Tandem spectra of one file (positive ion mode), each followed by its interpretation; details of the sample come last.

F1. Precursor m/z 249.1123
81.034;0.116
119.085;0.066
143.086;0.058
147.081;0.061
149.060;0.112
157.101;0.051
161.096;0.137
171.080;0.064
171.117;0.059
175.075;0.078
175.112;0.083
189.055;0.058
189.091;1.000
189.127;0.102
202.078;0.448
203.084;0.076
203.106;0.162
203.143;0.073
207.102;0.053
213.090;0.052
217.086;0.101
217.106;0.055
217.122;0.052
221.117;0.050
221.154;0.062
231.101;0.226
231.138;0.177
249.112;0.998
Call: Composition C14H17O4+; not identified further. Estimated probability 1.00. Elutes at 402 s.
Peaks: 249.112: precursor | 231.101: C14H15O3+ | 221.117: C13H17O3+ | 217.086: C13H13O3+ | 213.090: C14H13O2+ | 207.102: C12H15O3+ | 203.106: C13H15O2+ | 189.091: C12H13O2+ | 189.055: C11H9O3+ | 175.112: C12H15O+ | 175.075: C11H11O2+ | 171.117: C13H15+ | 171.080: C12H11O+ | 161.096: C11H13O+ | 157.101: C12H13+ | 149.060: C9H9O2+ | 147.081: C10H11O+ | 143.086: C11H11+ | 119.085: C9H11+ | 81.034: C5H5O+

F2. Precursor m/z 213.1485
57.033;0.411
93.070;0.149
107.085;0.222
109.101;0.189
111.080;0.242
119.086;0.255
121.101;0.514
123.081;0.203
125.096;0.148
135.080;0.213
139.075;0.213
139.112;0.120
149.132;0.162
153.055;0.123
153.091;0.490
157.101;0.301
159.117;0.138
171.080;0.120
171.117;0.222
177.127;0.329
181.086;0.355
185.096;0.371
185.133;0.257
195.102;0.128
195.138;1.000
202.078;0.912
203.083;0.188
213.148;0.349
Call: Composition C12H21O3+; not identified further. Estimated probability 0.99. Elutes at 407 s.
Chance of each structure for C12H20O3 [M+H]+: Seiridin, CC1=C(CCCCCC(C)O)COC1=O: 13% | something else: 87%
Peaks: 213.148: precursor | 195.138: C12H19O2+ | 177.127: C12H17O+ | 159.117: C12H15+ | 153.091: C9H13O2+ | 149.132: C11H17+ | 139.112: C9H15O+ | 139.075: C8H11O2+ | 135.080: C9H11O+ | 125.096: C8H13O+ | 121.101: C9H13+ | 119.086: C9H11+ | 111.080: C7H11O+ | 109.101: C8H13+ | 107.085: C8H11+ | 93.070: C7H9+ | 57.033: C3H5O+

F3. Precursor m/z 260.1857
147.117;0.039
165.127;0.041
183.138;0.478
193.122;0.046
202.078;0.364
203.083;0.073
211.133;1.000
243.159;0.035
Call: C13H26NO4+; most likely C13H22O4 as [M+NH4]+. No structure assigned. Estimated probability 0.96. Elutes at 410 s.
Peaks: 211.133: C12H19O3+ | 193.122: C12H17O2+ | 183.138: C11H19O2+ | 165.127: C11H17O+

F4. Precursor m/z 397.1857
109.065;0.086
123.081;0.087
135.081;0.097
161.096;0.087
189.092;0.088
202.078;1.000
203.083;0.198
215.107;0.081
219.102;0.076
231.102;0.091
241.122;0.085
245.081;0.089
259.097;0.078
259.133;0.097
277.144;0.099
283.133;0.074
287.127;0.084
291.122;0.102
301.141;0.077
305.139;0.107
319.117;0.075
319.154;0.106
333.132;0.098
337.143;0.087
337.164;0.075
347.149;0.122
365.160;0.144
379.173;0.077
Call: Tentative composition C20H29O8+. Estimated probability 0.89. Elutes at 405 s.
Peaks: 365.160: C19H25O7+ | 347.149: C19H23O6+ | 337.164: C18H25O6+ | 333.132: C18H21O6+ | 319.154: C18H23O5+ | 319.117: C17H19O6+ | 305.139: C17H21O5+ | 291.122: C16H19O5+ | 287.127: C17H19O4+ | 283.133: C18H19O3+ | 277.144: C16H21O4+ | 259.133: C16H19O3+ | 231.102: C14H15O3+ | 219.102: C13H15O3+ | 215.107: C14H15O2+ | 189.092: C12H13O2+ | 161.096: C11H13O+ | 135.081: C9H11O+ | 109.065: C7H9O+

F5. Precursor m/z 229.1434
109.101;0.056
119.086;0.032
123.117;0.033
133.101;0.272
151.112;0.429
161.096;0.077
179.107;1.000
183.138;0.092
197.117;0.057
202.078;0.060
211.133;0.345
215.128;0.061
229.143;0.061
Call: C12H21O4+; most likely C12H20O4 as [M+H]+. No structure assigned. Estimated probability 0.98. Elutes at 412 s.
Peaks: 229.143: precursor | 215.128: C11H19O4+ | 211.133: C12H19O3+ | 197.117: C11H17O3+ | 183.138: C11H19O2+ | 179.107: C11H15O2+ | 161.096: C11H13O+ | 151.112: C10H15O+ | 133.101: C10H13+ | 109.101: C8H13+

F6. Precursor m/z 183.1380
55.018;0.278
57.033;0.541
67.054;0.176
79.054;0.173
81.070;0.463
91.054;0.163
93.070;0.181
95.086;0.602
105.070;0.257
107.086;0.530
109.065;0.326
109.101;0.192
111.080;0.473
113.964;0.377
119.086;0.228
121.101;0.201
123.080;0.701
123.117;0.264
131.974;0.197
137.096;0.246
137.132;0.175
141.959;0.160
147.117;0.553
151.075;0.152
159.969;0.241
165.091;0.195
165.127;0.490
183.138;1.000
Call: Composition C11H19O2+; not identified further. Estimated probability 1.00. Co-elutes with F3, which gives this ion as a fragment: possibly formed in the source. Elutes at 409 s.
Peaks: 183.138: precursor | 165.127: C11H17O+ | 147.117: C11H15+ | 137.132: C10H17+ | 137.096: C9H13O+ | 123.117: C9H15+ | 121.101: C9H13+ | 119.086: C9H11+ | 111.080: C7H11O+ | 109.101: C8H13+ | 109.065: C7H9O+ | 107.086: C8H11+ | 105.070: C8H9+ | 95.086: C7H11+ | 93.070: C7H9+ | 91.054: C7H7+ | 81.070: C6H9+ | 79.054: C6H7+ | 67.054: C5H7+ | 57.033: C3H5O+ | 55.018: C3H3O+

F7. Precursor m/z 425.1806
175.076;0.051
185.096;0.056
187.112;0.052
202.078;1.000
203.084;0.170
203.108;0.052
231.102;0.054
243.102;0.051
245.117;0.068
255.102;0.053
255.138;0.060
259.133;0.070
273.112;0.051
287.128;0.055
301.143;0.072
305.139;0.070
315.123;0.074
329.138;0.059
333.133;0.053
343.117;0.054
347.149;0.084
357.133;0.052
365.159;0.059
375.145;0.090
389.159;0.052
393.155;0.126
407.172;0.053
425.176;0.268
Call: C21H29O9+; most likely C21H28O9 as [M+H]+. No structure assigned. Estimated probability 0.82. Elutes at 403 s.
Peaks: 425.176: precursor | 393.155: C20H25O8+ | 389.159: C21H25O7+ | 375.145: C20H23O7+ | 365.159: C19H25O7+ | 357.133: C20H21O6+ | 347.149: C19H23O6+ | 343.117: C19H19O6+ | 333.133: C18H21O6+ | 329.138: C19H21O5+ | 315.123: C18H19O5+ | 305.139: C17H21O5+ | 301.143: C18H21O4+ | 287.128: C17H19O4+ | 273.112: C16H17O4+ | 259.133: C16H19O3+ | 255.138: C17H19O2+ | 245.117: C15H17O3+ | 243.102: C15H15O3+ | 231.102: C14H15O3+ | 203.108: C13H15O2+ | 187.112: C13H15O+ | 185.096: C13H13O+ | 175.076: C11H11O2+

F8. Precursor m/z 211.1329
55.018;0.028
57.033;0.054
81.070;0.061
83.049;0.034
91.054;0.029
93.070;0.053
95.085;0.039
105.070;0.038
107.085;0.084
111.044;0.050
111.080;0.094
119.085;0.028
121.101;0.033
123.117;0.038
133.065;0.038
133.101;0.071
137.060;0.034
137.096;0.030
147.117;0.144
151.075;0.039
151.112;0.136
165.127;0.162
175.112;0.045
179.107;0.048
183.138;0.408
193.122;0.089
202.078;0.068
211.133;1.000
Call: Composition C12H19O3+; not identified further. Estimated probability 1.00. Co-elutes with F3, which gives this ion as a fragment: possibly formed in the source. Elutes at 408 s.
Peaks: 211.133: precursor | 193.122: C12H17O2+ | 183.138: C11H19O2+ | 179.107: C11H15O2+ | 175.112: C12H15O+ | 165.127: C11H17O+ | 151.112: C10H15O+ | 151.075: C9H11O2+ | 147.117: C11H15+ | 137.096: C9H13O+ | 137.060: C8H9O2+ | 133.101: C10H13+ | 133.065: C9H9O+ | 123.117: C9H15+ | 121.101: C9H13+ | 119.085: C9H11+ | 111.080: C7H11O+ | 111.044: C6H7O2+ | 107.085: C8H11+ | 105.070: C8H9+ | 95.085: C7H11+ | 93.070: C7H9+ | 91.054: C7H7+ | 83.049: C5H7O+ | 81.070: C6H9+ | 57.033: C3H5O+ | 55.018: C3H3O+

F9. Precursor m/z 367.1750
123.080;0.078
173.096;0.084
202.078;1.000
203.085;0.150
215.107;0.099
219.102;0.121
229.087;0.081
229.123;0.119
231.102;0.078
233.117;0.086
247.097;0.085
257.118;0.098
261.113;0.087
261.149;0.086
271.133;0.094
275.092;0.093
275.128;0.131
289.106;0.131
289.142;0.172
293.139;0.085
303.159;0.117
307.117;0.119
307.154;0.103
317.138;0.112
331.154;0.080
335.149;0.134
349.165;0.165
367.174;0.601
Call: C19H27O7+; most likely C19H26O7 as [M+H]+. No structure assigned. Estimated probability 0.83. Elutes at 407 s.
Peaks: 367.174: precursor | 349.165: C19H25O6+ | 335.149: C18H23O6+ | 331.154: C19H23O5+ | 317.138: C18H21O5+ | 307.154: C17H23O5+ | 307.117: C16H19O6+ | 303.159: C18H23O4+ | 293.139: C16H21O5+ | 289.106: C16H17O5+ | 275.128: C16H19O4+ | 271.133: C17H19O3+ | 261.149: C16H21O3+ | 261.113: C15H17O4+ | 247.097: C14H15O4+ | 233.117: C14H17O3+ | 231.102: C14H15O3+ | 229.123: C15H17O2+ | 219.102: C13H15O3+ | 215.107: C14H15O2+ | 173.096: C12H13O+

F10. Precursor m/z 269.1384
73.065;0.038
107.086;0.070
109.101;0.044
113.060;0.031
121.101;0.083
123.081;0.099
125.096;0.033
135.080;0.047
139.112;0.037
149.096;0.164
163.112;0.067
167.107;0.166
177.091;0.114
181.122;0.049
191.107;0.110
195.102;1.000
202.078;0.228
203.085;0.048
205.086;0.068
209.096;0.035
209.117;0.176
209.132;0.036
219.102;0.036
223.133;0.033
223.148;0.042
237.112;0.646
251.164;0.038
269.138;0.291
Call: Composition C14H21O5+; not identified further. Estimated probability 1.00. Elutes at 405 s.
Peaks: 269.138: precursor | 237.112: C13H17O4+ | 209.117: C12H17O3+ | 205.086: C12H13O3+ | 195.102: C11H15O3+ | 191.107: C12H15O2+ | 181.122: C11H17O2+ | 177.091: C11H13O2+ | 167.107: C10H15O2+ | 163.112: C11H15O+ | 149.096: C10H13O+ | 135.080: C9H11O+ | 121.101: C9H13+ | 109.101: C8H13+ | 107.086: C8H11+

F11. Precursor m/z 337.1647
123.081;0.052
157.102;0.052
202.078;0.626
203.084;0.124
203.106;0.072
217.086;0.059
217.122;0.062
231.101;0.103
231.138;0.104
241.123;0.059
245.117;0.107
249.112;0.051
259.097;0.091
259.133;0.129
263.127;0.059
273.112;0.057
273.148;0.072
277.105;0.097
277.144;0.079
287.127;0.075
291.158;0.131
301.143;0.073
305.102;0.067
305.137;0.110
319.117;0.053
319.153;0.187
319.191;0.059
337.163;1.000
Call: C18H25O6+; most likely C18H24O6 as [M+H]+. No structure assigned. Estimated probability 0.85. Elutes at 403 s.
Peaks: 337.163: precursor | 301.143: C18H21O4+ | 287.127: C17H19O4+ | 277.144: C16H21O4+ | 273.148: C17H21O3+ | 273.112: C16H17O4+ | 263.127: C15H19O4+ | 259.133: C16H19O3+ | 259.097: C15H15O4+ | 249.112: C14H17O4+ | 245.117: C15H17O3+ | 241.123: C16H17O2+ | 231.138: C15H19O2+ | 231.101: C14H15O3+ | 217.122: C14H17O2+ | 217.086: C13H13O3+ | 203.106: C13H15O2+ | 157.102: C12H13+

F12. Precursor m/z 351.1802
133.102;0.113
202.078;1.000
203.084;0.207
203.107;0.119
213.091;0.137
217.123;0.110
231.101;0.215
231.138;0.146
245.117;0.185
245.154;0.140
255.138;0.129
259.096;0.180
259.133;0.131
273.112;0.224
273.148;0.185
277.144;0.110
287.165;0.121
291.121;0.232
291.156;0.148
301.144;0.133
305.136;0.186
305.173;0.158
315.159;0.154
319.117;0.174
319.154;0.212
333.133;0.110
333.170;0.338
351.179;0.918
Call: Composition C19H27O6+; not identified further. Another ion of the same compound would help confirm this. Estimated probability 0.96. Elutes at 404 s.
Peaks: 351.179: precursor | 333.170: C19H25O5+ | 319.154: C18H23O5+ | 315.159: C19H23O4+ | 301.144: C18H21O4+ | 287.165: C18H23O3+ | 277.144: C16H21O4+ | 273.148: C17H21O3+ | 273.112: C16H17O4+ | 259.133: C16H19O3+ | 255.138: C17H19O2+ | 245.154: C16H21O2+ | 245.117: C15H17O3+ | 231.138: C15H19O2+ | 231.101: C14H15O3+ | 217.123: C14H17O2+ | 203.107: C13H15O2+ | 133.102: C10H13+

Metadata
Listed for the study as a whole: Synechococcus, environmental samples
MS platform: Orbitrap Exploris 480
Study design: An interlaboratory ring trial of LC-MS/MS on dissolved organic matter (DOM) from seawater mixed with a Synechococcus algal extract at defined proportions. The design compares sample mixes of marine DOM and algal extract, with blanks and QC mixes, to test reproducibility across laboratories.
Run details: method: Pos mode, MS2, Orbitrap Exploris 480, C18; material: marine DOM extract only
Project: DOM Interlab Ring Trial LCMS - Lab 26
